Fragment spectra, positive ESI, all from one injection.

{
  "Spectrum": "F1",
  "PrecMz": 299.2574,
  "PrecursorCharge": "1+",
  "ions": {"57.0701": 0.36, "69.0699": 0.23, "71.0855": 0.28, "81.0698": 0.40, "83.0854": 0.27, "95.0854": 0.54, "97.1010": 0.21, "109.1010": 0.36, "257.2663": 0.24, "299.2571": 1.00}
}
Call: The ion is C18H35O3+. Class: Glycerolipids. It comes off at 7.7 min.
Assigned peaks: m/z 299.2571 C18H35O3+ (precursor); m/z 109.1010 C8H13+; m/z 97.1010 C7H13+; m/z 95.0854 C7H11+; m/z 83.0854 C6H11+; m/z 81.0698 C6H9+; m/z 71.0855 C5H11+; m/z 69.0699 C5H9+; m/z 57.0701 C4H9+

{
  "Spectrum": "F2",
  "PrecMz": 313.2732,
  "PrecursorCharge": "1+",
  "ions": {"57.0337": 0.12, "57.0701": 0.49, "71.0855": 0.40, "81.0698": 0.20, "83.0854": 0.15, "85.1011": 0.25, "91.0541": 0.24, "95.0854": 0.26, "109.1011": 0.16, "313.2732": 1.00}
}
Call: The ion is C19H37O3+. Class: Glycerolipids. It comes off at 8.3 min.
Assigned peaks: m/z 313.2732 C19H37O3+ (precursor); m/z 109.1011 C8H13+; m/z 95.0854 C7H11+; m/z 91.0541 C7H7+; m/z 85.1011 C6H13+; m/z 83.0854 C6H11+; m/z 81.0698 C6H9+; m/z 71.0855 C5H11+; m/z 57.0701 C4H9+; m/z 57.0337 C3H5O+

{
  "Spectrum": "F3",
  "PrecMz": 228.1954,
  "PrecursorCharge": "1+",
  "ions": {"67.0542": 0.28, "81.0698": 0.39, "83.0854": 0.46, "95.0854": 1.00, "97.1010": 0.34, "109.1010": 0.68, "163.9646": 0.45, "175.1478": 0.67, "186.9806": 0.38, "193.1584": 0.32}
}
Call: The ion is C13H26NO2+. Class: Fatty Acyls. It comes off at 8.7 min.
Assigned peaks: m/z 193.1584 C13H21O+ (loss of H2O + NH3); m/z 175.1478 C13H19+ (loss of 2 H2O + NH3); m/z 109.1010 C8H13+; m/z 97.1010 C7H13+; m/z 95.0854 C7H11+; m/z 83.0854 C6H11+; m/z 81.0698 C6H9+; m/z 67.0542 C5H7+

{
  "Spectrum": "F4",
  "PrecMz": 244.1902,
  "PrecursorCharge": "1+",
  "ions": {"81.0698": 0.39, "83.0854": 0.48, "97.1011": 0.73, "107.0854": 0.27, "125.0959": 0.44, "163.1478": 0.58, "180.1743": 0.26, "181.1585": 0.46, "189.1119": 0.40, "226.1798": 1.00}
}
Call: The ion is C13H26NO3+. It comes off at 8.7 min.
Assigned peaks: m/z 226.1798 C13H24NO2+ (loss of H2O); m/z 181.1585 C12H21O+ (loss of CH5NO2); m/z 180.1743 C12H22N+ (loss of CH2O2 + H2O); m/z 163.1478 C12H19+ (loss of CH7NO3); m/z 125.0959 C8H13O+; m/z 107.0854 C8H11+; m/z 97.1011 C7H13+; m/z 83.0854 C6H11+; m/z 81.0698 C6H9+

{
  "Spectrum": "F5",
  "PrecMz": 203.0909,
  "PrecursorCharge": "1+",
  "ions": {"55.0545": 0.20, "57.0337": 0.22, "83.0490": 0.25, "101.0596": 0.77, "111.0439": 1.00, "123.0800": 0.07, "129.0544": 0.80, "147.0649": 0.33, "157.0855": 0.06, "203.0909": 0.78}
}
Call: The ion is C9H15O5+. It comes off at 8.1 min.
Assigned peaks: m/z 203.0909 C9H15O5+ (precursor); m/z 157.0855 C8H13O3+ (loss of CH2O2); m/z 147.0649 C6H11O4+ (loss of C3H4O); m/z 129.0544 C6H9O3+ (loss of C3H6O2); m/z 123.0800 C8H11O+ (loss of CH4O4); m/z 111.0439 C6H7O2+ (loss of C3H8O3); m/z 101.0596 C5H9O2+; m/z 83.0490 C5H7O+; m/z 57.0337 C3H5O+; m/z 55.0545 C4H7+

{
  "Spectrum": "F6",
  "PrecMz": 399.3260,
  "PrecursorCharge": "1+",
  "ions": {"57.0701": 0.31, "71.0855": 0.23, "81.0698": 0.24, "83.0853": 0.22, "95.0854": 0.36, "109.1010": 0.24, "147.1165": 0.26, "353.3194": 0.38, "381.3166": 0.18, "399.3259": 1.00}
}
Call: The ion is C27H43O2+. It comes off at 8.2 min.
Assigned peaks: m/z 399.3259 C27H43O2+ (precursor); m/z 353.3194 C26H41+ (loss of CH2O2); m/z 147.1165 C11H15+; m/z 109.1010 C8H13+; m/z 95.0854 C7H11+; m/z 83.0853 C6H11+; m/z 81.0698 C6H9+; m/z 71.0855 C5H11+; m/z 57.0701 C4H9+

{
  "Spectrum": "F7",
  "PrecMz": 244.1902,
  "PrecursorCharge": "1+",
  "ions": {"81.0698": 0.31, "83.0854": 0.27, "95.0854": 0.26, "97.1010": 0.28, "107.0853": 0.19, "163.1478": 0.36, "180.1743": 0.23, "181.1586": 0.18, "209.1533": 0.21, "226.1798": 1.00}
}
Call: The ion is C13H26NO3+. Class: Fatty Acyls. It comes off at 8.3 min.
Assigned peaks: m/z 226.1798 C13H24NO2+ (loss of H2O); m/z 209.1533 C13H21O2+ (loss of H2O + NH3); m/z 181.1586 C12H21O+ (loss of CH5NO2); m/z 180.1743 C12H22N+ (loss of CH2O2 + H2O); m/z 163.1478 C12H19+ (loss of CH7NO3); m/z 107.0853 C8H11+; m/z 97.1010 C7H13+; m/z 95.0854 C7H11+; m/z 83.0854 C6H11+; m/z 81.0698 C6H9+

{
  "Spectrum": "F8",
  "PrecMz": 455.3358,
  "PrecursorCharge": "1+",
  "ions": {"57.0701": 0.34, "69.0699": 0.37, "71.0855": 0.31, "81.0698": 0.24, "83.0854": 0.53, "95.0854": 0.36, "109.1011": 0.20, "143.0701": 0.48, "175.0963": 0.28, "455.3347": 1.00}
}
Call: Level 4: C26H47O6+. It comes off at 8.2 min.
Assigned peaks: m/z 455.3347 C26H47O6+ (precursor); m/z 175.0963 C8H15O4+; m/z 143.0701 C7H11O3+; m/z 109.1011 C8H13+; m/z 95.0854 C7H11+; m/z 83.0854 C6H11+; m/z 81.0698 C6H9+; m/z 71.0855 C5H11+; m/z 69.0699 C5H9+; m/z 57.0701 C4H9+

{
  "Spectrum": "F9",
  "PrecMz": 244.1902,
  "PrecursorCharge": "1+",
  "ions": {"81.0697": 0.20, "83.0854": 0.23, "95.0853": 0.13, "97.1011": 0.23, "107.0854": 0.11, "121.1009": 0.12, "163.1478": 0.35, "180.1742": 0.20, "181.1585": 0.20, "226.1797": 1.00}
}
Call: C13H26NO3+; most likely C13H25NO3 as [M+H]+. No structure assigned. Class: Fatty Acyls. It comes off at 9.0 min.
Chance of each structure for C13H25NO3 [M+H]+: 13-amino-13-oxotridecanoic acid, NC(=O)CCCCCCCCCCCC(=O)O (in silico) 21%; other 79%
Assigned peaks: m/z 226.1797 C13H24NO2+ (loss of H2O); m/z 181.1585 C12H21O+ (loss of CH5NO2); m/z 180.1742 C12H22N+ (loss of CH2O2 + H2O); m/z 163.1478 C12H19+ (loss of CH7NO3); m/z 121.1009 C9H13+; m/z 107.0854 C8H11+; m/z 97.1011 C7H13+; m/z 95.0853 C7H11+; m/z 83.0854 C6H11+; m/z 81.0697 C6H9+

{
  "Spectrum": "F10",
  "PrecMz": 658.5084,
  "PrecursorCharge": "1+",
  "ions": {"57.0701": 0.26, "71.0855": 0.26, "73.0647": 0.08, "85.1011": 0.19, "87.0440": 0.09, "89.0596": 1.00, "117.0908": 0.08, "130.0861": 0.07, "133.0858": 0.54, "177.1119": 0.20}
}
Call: The ion is C33H72NO11+. Class: Organooxygen compounds. It comes off at 7.6 min.
Assigned peaks: m/z 177.1119 C8H17O4+; m/z 133.0858 C6H13O3+; m/z 117.0908 C6H13O2+; m/z 89.0596 C4H9O2+; m/z 87.0440 C4H7O2+; m/z 85.1011 C6H13+; m/z 73.0647 C4H9O+; m/z 71.0855 C5H11+; m/z 57.0701 C4H9+

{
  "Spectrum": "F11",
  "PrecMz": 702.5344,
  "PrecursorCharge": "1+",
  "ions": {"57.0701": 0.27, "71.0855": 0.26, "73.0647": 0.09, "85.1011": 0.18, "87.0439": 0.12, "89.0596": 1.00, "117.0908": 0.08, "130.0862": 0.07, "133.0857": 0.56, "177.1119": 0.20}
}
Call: C35H76NO12+; most likely C35H72O12 as [M+NH4]+. No structure assigned. Class: Organooxygen compounds. It comes off at 7.6 min.
Chance of each structure for C35H72O12 [M+NH4]+: CCCCCCCCCCCCCOCCOCCOCCOCCOCCOCCOCCOCCOCCOCCOCCO 30%; CC(C)CCCCCCCCCCOCCOCCOCCOCCOCCOCCOCCOCCOCCOCCOCCO 8%; other 62%
Assigned peaks: m/z 177.1119 C8H17O4+; m/z 133.0857 C6H13O3+; m/z 117.0908 C6H13O2+; m/z 89.0596 C4H9O2+; m/z 87.0439 C4H7O2+; m/z 85.1011 C6H13+; m/z 73.0647 C4H9O+; m/z 71.0855 C5H11+; m/z 57.0701 C4H9+

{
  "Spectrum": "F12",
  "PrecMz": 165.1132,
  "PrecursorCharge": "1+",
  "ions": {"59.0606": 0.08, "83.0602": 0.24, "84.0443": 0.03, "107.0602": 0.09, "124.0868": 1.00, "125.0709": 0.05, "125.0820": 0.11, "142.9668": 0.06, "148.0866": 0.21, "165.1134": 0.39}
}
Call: The ion is C8H13N4+. It comes off at 9.2 min.
Assigned peaks: m/z 165.1134 C8H13N4+ (precursor); m/z 148.0866 C8H10N3+ (loss of NH3); m/z 125.0820 C5H9N4+ (loss of C3H4); m/z 124.0868 C6H10N3+ (loss of C2H3N); m/z 107.0602 C6H7N2+ (loss of C2H6N2); m/z 83.0602 C4H7N2+ (loss of C4H6N2); m/z 59.0606 C2H7N2+

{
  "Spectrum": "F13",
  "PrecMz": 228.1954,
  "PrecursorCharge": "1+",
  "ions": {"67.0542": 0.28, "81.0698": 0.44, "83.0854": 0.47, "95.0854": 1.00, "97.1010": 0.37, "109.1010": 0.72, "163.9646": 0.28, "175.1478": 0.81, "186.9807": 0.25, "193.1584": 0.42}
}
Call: The ion is C13H26NO2+. Class: Fatty Acyls. It comes off at 8.5 min.
Assigned peaks: m/z 193.1584 C13H21O+ (loss of H2O + NH3); m/z 175.1478 C13H19+ (loss of 2 H2O + NH3); m/z 109.1010 C8H13+; m/z 97.1010 C7H13+; m/z 95.0854 C7H11+; m/z 83.0854 C6H11+; m/z 81.0698 C6H9+; m/z 67.0542 C5H7+

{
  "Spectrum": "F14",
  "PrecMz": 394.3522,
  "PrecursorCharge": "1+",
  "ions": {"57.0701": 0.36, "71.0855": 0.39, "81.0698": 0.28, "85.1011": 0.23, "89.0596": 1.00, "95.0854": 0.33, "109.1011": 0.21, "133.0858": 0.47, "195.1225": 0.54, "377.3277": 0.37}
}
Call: C21H48NO5+; most likely C21H44O5 as [M+NH4]+. No structure assigned. Class: Organooxygen compounds. It comes off at 7.8 min.
Chance of each structure for C21H44O5 [M+NH4]+: 2-[2-[2-(2-tridecoxyethoxy)ethoxy]ethoxy]ethanol, CCCCCCCCCCCCCOCCOCCOCCOCCO 30%; 2-[2-[2-[2-(11-methyldodecoxy)ethoxy]ethoxy]ethoxy]ethanol, CC(C)CCCCCCCCCCOCCOCCOCCOCCO 5%; other 65%
Assigned peaks: m/z 195.1225 C8H19O5+; m/z 109.1011 C8H13+; m/z 95.0854 C7H11+; m/z 85.1011 C6H13+; m/z 81.0698 C6H9+; m/z 71.0855 C5H11+; m/z 57.0701 C4H9+

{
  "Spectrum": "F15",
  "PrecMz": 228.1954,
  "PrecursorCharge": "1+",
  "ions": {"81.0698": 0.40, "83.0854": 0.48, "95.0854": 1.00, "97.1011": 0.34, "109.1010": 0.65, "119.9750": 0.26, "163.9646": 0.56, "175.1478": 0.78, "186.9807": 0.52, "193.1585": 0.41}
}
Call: The ion is C13H26NO2+. It comes off at 8.9 min.
Assigned peaks: m/z 193.1585 C13H21O+ (loss of H2O + NH3); m/z 175.1478 C13H19+ (loss of 2 H2O + NH3); m/z 109.1010 C8H13+; m/z 97.1011 C7H13+; m/z 95.0854 C7H11+; m/z 83.0854 C6H11+; m/z 81.0698 C6H9+

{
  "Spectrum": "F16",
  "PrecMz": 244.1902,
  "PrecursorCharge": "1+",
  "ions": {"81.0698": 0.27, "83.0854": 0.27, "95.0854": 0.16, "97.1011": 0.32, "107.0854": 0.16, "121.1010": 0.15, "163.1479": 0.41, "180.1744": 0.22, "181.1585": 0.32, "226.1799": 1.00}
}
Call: C13H26NO3+; most likely C13H25NO3 as [M+H]+. No structure assigned. It comes off at 8.8 min.
Chance of each structure for C13H25NO3 [M+H]+: 12-formamidododecanoic acid, O=CNCCCCCCCCCCCC(=O)O 15%; N-Undecanoylglycine, CCCCCCCCCCC(=O)NCC(=O)O 9%; 13-amino-13-oxotridecanoic acid, NC(=O)CCCCCCCCCCCC(=O)O (in silico) 3%; other 73%
Assigned peaks: m/z 226.1799 C13H24NO2+ (loss of H2O); m/z 181.1585 C12H21O+ (loss of CH5NO2); m/z 180.1744 C12H22N+ (loss of CH2O2 + H2O); m/z 163.1479 C12H19+ (loss of CH7NO3); m/z 121.1010 C9H13+; m/z 107.0854 C8H11+; m/z 97.1011 C7H13+; m/z 95.0854 C7H11+; m/z 83.0854 C6H11+; m/z 81.0698 C6H9+

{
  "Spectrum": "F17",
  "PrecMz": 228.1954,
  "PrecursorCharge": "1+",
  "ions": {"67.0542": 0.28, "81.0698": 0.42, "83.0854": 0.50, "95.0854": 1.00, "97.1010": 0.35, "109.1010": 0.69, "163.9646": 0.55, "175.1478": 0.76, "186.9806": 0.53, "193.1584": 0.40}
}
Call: The ion is C13H26NO2+. It comes off at 9.0 min.
Assigned peaks: m/z 193.1584 C13H21O+ (loss of H2O + NH3); m/z 175.1478 C13H19+ (loss of 2 H2O + NH3); m/z 109.1010 C8H13+; m/z 97.1010 C7H13+; m/z 95.0854 C7H11+; m/z 83.0854 C6H11+; m/z 81.0698 C6H9+; m/z 67.0542 C5H7+

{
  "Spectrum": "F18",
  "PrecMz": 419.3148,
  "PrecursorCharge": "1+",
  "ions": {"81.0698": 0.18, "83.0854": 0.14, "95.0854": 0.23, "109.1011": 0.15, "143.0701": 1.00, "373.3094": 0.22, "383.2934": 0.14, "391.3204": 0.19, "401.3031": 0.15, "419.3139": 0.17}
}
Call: The ion is C26H43O4+. It comes off at 7.6 min.
Assigned peaks: m/z 419.3139 C26H43O4+ (precursor); m/z 401.3031 C26H41O3+ (loss of H2O); m/z 391.3204 C25H43O3+ (loss of CO); m/z 383.2934 C26H39O2+ (loss of 2 H2O); m/z 373.3094 C25H41O2+ (loss of CH2O2); m/z 143.0701 C7H11O3+; m/z 109.1011 C8H13+; m/z 95.0854 C7H11+; m/z 83.0854 C6H11+; m/z 81.0698 C6H9+

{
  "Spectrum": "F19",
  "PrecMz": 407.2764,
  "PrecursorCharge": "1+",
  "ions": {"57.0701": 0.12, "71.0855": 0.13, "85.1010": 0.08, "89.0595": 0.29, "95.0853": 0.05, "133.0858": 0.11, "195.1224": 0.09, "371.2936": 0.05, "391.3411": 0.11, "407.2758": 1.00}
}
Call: The ion is C22H40NaO5+. Another ion of the same compound would help confirm this. It comes off at 7.5 min.
Assigned peaks: m/z 407.2758 C22H40NaO5+ (precursor); m/z 195.1224 C8H19O5+; m/z 95.0853 C7H11+; m/z 85.1010 C6H13+; m/z 71.0855 C5H11+; m/z 57.0701 C4H9+

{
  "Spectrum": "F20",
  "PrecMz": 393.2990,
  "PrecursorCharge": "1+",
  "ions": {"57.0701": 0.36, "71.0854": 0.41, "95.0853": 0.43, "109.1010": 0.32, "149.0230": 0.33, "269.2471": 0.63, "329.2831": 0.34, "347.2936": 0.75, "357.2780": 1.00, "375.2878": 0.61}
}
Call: The ion is C24H41O4+. It comes off at 8.0 min.
Assigned peaks: m/z 375.2878 C24H39O3+ (loss of H2O); m/z 357.2780 C24H37O2+ (loss of 2 H2O); m/z 347.2936 C23H39O2+ (loss of CH2O2); m/z 329.2831 C23H37O+ (loss of CH2O2 + H2O); m/z 269.2471 C17H33O2+; m/z 149.0230 C8H5O3+; m/z 109.1010 C8H13+; m/z 95.0853 C7H11+; m/z 71.0854 C5H11+; m/z 57.0701 C4H9+

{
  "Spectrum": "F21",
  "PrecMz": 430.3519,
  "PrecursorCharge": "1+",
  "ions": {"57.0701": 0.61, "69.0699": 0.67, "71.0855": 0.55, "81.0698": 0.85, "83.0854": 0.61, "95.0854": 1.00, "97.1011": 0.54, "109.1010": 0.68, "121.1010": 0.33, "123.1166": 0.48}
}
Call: Ion formula probably C24H48NO5+. It comes off at 7.9 min.
Assigned peaks: m/z 123.1166 C9H15+; m/z 121.1010 C9H13+; m/z 109.1010 C8H13+; m/z 97.1011 C7H13+; m/z 95.0854 C7H11+; m/z 83.0854 C6H11+; m/z 81.0698 C6H9+; m/z 71.0855 C5H11+; m/z 69.0699 C5H9+; m/z 57.0701 C4H9+

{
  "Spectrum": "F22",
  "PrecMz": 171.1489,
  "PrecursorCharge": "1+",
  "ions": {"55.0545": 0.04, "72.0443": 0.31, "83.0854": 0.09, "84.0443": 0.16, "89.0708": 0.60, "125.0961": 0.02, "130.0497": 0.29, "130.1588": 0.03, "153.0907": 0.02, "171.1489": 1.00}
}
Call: C9H19N2O+; most likely C9H18N2O as [M+H]+. No structure assigned. It comes off at 8.6 min.
Chance of each structure for C9H18N2O [M+H]+: 3-Cyclohexyl-1,1-dimethylurea, CN(C)C(=O)NC1CCCCC1 14%; other 86%
Assigned peaks: m/z 171.1489 C9H19N2O+ (precursor); m/z 89.0708 C3H9N2O+ (loss of C6H10); m/z 84.0443 C4H6NO+ (loss of C5H13N); m/z 83.0854 C6H11+ (loss of C3H8N2O); m/z 72.0443 C3H6NO+ (loss of C6H13N); m/z 55.0545 C4H7+

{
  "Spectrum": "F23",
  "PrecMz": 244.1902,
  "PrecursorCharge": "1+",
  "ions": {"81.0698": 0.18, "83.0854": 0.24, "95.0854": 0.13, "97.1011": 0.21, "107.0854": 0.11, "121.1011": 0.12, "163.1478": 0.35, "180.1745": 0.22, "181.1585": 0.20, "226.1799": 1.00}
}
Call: C13H26NO3+; most likely C13H25NO3 as [M+H]+. No structure assigned. Class: Fatty Acyls. It comes off at 9.2 min.
Chance of each structure for C13H25NO3 [M+H]+: 13-amino-13-oxotridecanoic acid, NC(=O)CCCCCCCCCCCC(=O)O (in silico) 21%; other 79%
Assigned peaks: m/z 226.1799 C13H24NO2+ (loss of H2O); m/z 181.1585 C12H21O+ (loss of CH5NO2); m/z 180.1745 C12H22N+ (loss of CH2O2 + H2O); m/z 163.1478 C12H19+ (loss of CH7NO3); m/z 121.1011 C9H13+; m/z 107.0854 C8H11+; m/z 97.1011 C7H13+; m/z 95.0854 C7H11+; m/z 83.0854 C6H11+; m/z 81.0698 C6H9+

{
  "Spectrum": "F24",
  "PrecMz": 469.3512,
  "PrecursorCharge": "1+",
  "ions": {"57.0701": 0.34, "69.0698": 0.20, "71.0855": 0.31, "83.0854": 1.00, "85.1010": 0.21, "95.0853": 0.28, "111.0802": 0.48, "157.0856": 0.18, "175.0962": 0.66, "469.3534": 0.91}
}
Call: Ion formula probably C27H49O6+. It comes off at 8.4 min.
Assigned peaks: m/z 469.3534 C27H49O6+ (precursor); m/z 175.0962 C8H15O4+; m/z 157.0856 C8H13O3+; m/z 111.0802 C7H11O+; m/z 95.0853 C7H11+; m/z 85.1010 C6H13+; m/z 83.0854 C6H11+; m/z 71.0855 C5H11+; m/z 69.0698 C5H9+; m/z 57.0701 C4H9+

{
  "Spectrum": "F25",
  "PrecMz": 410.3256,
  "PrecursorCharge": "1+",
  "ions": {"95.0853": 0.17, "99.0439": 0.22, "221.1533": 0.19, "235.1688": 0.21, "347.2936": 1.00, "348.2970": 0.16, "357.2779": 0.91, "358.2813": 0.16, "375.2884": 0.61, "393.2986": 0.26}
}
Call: C24H44NO4+; most likely C24H40O4 as [M+NH4]+. No structure assigned. It comes off at 7.7 min.
Assigned peaks: m/z 393.2986 C24H41O4+ (loss of NH3); m/z 375.2884 C24H39O3+ (loss of H2O + NH3); m/z 357.2779 C24H37O2+ (loss of 2 H2O + NH3); m/z 347.2936 C23H39O2+ (loss of CH5NO2); m/z 235.1688 C15H23O2+; m/z 221.1533 C14H21O2+; m/z 99.0439 C5H7O2+; m/z 95.0853 C7H11+

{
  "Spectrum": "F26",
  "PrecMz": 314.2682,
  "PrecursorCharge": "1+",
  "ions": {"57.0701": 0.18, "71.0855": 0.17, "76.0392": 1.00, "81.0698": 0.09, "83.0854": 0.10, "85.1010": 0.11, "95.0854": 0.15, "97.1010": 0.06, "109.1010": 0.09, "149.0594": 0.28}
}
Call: Level 2: N-palmitoylglycine | C18H35NO3 | [M+H]+ | O=C(CCCCCCCCCCCCCCC)NCC(=O)O Chain isomers are possible. Class: Organic acids and derivatives / Carboxylic acids and derivatives. It comes off at 7.5 min.
Assigned peaks: m/z 109.1010 C8H13+; m/z 97.1010 C7H13+; m/z 95.0854 C7H11+; m/z 85.1010 C6H13+; m/z 83.0854 C6H11+; m/z 81.0698 C6H9+; m/z 76.0392 C2H6NO2+; m/z 71.0855 C5H11+; m/z 57.0701 C4H9+

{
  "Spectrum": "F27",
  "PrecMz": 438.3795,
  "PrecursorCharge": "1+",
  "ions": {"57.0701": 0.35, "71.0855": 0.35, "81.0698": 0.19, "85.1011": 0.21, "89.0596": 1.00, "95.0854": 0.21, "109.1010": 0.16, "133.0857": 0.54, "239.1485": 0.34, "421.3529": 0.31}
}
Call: C23H52NO6+; most likely C23H48O6 as [M+NH4]+. No structure assigned. Class: Organooxygen compounds. It comes off at 7.8 min.
Chance of each structure for C23H48O6 [M+NH4]+: 2-[2-[2-[2-(2-tridecoxyethoxy)ethoxy]ethoxy]ethoxy]ethanol, CCCCCCCCCCCCCOCCOCCOCCOCCOCCO 29%; other 71%
Assigned peaks: m/z 421.3529 C23H49O6+ (loss of NH3); m/z 239.1485 C10H23O6+; m/z 109.1010 C8H13+; m/z 95.0854 C7H11+; m/z 85.1011 C6H13+; m/z 81.0698 C6H9+; m/z 71.0855 C5H11+; m/z 57.0701 C4H9+

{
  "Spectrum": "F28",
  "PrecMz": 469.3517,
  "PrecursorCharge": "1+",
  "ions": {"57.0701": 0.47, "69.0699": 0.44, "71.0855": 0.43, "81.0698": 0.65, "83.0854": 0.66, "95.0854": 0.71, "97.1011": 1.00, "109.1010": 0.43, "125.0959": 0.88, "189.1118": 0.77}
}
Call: Ion formula probably C27H49O6+. It comes off at 8.3 min.
Assigned peaks: m/z 189.1118 C9H17O4+; m/z 125.0959 C8H13O+; m/z 109.1010 C8H13+; m/z 97.1011 C7H13+; m/z 95.0854 C7H11+; m/z 83.0854 C6H11+; m/z 81.0698 C6H9+; m/z 71.0855 C5H11+; m/z 69.0699 C5H9+; m/z 57.0701 C4H9+

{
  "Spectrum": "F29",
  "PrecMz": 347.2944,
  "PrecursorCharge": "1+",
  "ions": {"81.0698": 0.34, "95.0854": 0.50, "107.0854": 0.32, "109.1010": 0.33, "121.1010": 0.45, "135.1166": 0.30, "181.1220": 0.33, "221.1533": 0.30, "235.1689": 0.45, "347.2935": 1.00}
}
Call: The ion is C23H39O2+. It comes off at 7.8 min.
Assigned peaks: m/z 347.2935 C23H39O2+ (precursor); m/z 235.1689 C15H23O2+; m/z 221.1533 C14H21O2+; m/z 181.1220 C11H17O2+; m/z 135.1166 C10H15+; m/z 121.1010 C9H13+; m/z 109.1010 C8H13+; m/z 107.0854 C8H11+; m/z 95.0854 C7H11+; m/z 81.0698 C6H9+

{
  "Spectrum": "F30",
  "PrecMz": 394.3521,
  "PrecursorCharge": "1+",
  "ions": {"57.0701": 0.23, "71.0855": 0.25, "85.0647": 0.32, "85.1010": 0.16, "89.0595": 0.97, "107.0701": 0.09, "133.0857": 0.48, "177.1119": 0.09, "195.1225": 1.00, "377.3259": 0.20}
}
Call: C21H48NO5+; most likely C21H44O5 as [M+NH4]+. No structure assigned. Class: Organooxygen compounds. It comes off at 7.6 min.
Chance of each structure for C21H44O5 [M+NH4]+: 2-[2-[2-(2-tridecoxyethoxy)ethoxy]ethoxy]ethanol, CCCCCCCCCCCCCOCCOCCOCCOCCO 30%; 2-[2-[2-[2-(11-methyldodecoxy)ethoxy]ethoxy]ethoxy]ethanol, CC(C)CCCCCCCCCCOCCOCCOCCOCCO 5%; other 65%
Assigned peaks: m/z 377.3259 C21H45O5+ (loss of NH3); m/z 195.1225 C8H19O5+; m/z 107.0701 C4H11O3+; m/z 85.1010 C6H13+; m/z 85.0647 C5H9O+; m/z 71.0855 C5H11+; m/z 57.0701 C4H9+

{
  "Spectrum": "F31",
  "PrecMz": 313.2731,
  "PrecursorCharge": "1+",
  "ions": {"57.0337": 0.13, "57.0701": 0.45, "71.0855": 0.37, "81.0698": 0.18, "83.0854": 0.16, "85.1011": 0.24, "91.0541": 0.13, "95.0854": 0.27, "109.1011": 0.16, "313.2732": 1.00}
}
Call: The ion is C19H37O3+. Class: Glycerolipids. May be an in-source fragment. It comes off at 7.9 min.
Assigned peaks: m/z 313.2732 C19H37O3+ (precursor); m/z 109.1011 C8H13+; m/z 95.0854 C7H11+; m/z 91.0541 C7H7+; m/z 85.1011 C6H13+; m/z 83.0854 C6H11+; m/z 81.0698 C6H9+; m/z 71.0855 C5H11+; m/z 57.0701 C4H9+; m/z 57.0337 C3H5O+

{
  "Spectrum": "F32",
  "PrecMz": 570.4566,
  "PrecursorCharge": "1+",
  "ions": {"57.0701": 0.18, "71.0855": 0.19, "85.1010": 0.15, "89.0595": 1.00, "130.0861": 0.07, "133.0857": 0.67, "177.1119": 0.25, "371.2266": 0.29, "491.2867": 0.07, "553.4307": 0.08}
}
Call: The ion is C29H64NO9+. Class: Organooxygen compounds. It comes off at 7.6 min.
Assigned peaks: m/z 553.4307 C29H61O9+ (loss of NH3); m/z 371.2266 C16H35O9+; m/z 177.1119 C8H17O4+; m/z 133.0857 C6H13O3+; m/z 89.0595 C4H9O2+; m/z 85.1010 C6H13+; m/z 71.0855 C5H11+; m/z 57.0701 C4H9+

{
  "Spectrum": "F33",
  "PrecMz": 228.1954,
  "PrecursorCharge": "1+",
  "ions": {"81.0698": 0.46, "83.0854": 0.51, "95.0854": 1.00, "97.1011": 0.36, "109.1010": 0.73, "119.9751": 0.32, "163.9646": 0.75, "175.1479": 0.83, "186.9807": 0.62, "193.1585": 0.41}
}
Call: The ion is C13H26NO2+. It comes off at 8.2 min.
Assigned peaks: m/z 193.1585 C13H21O+ (loss of H2O + NH3); m/z 175.1479 C13H19+ (loss of 2 H2O + NH3); m/z 109.1010 C8H13+; m/z 97.1011 C7H13+; m/z 95.0854 C7H11+; m/z 83.0854 C6H11+; m/z 81.0698 C6H9+

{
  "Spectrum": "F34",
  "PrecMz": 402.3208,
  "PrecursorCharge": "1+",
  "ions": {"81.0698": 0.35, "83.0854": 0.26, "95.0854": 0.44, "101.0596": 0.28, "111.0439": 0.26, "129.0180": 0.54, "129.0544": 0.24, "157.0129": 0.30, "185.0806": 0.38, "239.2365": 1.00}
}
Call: C22H44NO5+; most likely C22H40O5 as [M+NH4]+. No structure assigned. It comes off at 7.5 min.
Assigned peaks: m/z 239.2365 C16H31O+; m/z 185.0806 C9H13O4+; m/z 129.0544 C6H9O3+; m/z 129.0180 C5H5O4+; m/z 111.0439 C6H7O2+; m/z 101.0596 C5H9O2+; m/z 95.0854 C7H11+; m/z 83.0854 C6H11+; m/z 81.0698 C6H9+

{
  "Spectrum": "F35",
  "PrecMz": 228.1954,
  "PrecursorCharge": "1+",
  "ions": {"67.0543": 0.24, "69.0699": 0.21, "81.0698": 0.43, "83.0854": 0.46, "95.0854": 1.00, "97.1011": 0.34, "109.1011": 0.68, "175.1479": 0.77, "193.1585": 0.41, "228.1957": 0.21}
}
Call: The ion is C13H26NO2+. Class: Fatty Acyls. It comes off at 8.3 min.
Assigned peaks: m/z 228.1957 C13H26NO2+ (precursor); m/z 193.1585 C13H21O+ (loss of H2O + NH3); m/z 175.1479 C13H19+ (loss of 2 H2O + NH3); m/z 109.1011 C8H13+; m/z 97.1011 C7H13+; m/z 95.0854 C7H11+; m/z 83.0854 C6H11+; m/z 81.0698 C6H9+; m/z 69.0699 C5H9+; m/z 67.0543 C5H7+

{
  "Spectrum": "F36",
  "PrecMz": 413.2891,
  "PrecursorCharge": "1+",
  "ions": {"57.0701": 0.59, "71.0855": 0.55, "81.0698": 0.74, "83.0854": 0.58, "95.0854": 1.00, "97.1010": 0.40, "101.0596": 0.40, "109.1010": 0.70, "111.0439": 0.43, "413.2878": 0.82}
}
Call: Formula only (level 4): ion C23H41O6+; adduct uncertain. It comes off at 7.9 min.
Assigned peaks: m/z 413.2878 C23H41O6+ (precursor); m/z 111.0439 C6H7O2+; m/z 109.1010 C8H13+; m/z 101.0596 C5H9O2+; m/z 97.1010 C7H13+; m/z 95.0854 C7H11+; m/z 83.0854 C6H11+; m/z 81.0698 C6H9+; m/z 71.0855 C5H11+; m/z 57.0701 C4H9+

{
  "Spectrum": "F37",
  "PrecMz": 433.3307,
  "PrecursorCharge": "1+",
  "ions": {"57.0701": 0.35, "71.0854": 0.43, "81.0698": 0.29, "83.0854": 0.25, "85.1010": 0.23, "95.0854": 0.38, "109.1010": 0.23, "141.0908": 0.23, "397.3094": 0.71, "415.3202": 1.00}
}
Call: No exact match. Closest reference: cholestan-6-oxo-3,5-diol (LMST01010126), CC(C)CCCC(C)C1CCC2C3CC(=O)C4(O)CC(O)CCC4(C)C3CCC12C ([M+H]+ 419.3520), shifted by +13.9793 (+O -H2). That gives C27H44O4 ([M+H]+). The scaffold is a hypothesis. It comes off at 7.6 min.
Assigned peaks: m/z 415.3202 C27H43O3+ (loss of H2O); m/z 397.3094 C27H41O2+ (loss of 2 H2O); m/z 109.1010 C8H13+; m/z 95.0854 C7H11+; m/z 85.1010 C6H13+; m/z 83.0854 C6H11+; m/z 81.0698 C6H9+; m/z 71.0854 C5H11+; m/z 57.0701 C4H9+

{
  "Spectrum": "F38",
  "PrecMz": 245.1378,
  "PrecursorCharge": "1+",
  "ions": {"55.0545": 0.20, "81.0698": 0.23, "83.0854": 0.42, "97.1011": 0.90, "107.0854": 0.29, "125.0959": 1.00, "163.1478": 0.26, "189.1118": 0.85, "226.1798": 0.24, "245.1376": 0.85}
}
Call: The ion is C12H21O5+. It comes off at 8.5 min.
Assigned peaks: m/z 245.1376 C12H21O5+ (precursor); m/z 189.1118 C9H17O4+ (loss of C3H4O); m/z 125.0959 C8H13O+; m/z 107.0854 C8H11+; m/z 97.1011 C7H13+; m/z 83.0854 C6H11+; m/z 81.0698 C6H9+; m/z 55.0545 C4H7+

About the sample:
Source given for the study: built environment
Instrument: Q Exactive
Study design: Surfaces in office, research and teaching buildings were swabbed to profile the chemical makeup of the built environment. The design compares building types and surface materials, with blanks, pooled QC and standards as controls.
This injection: method: C18 positive ESI Q Exactive Plus; extract: 50% ethanol; surface location: stair_handrail; setting: research building; material: metal surface swab
Data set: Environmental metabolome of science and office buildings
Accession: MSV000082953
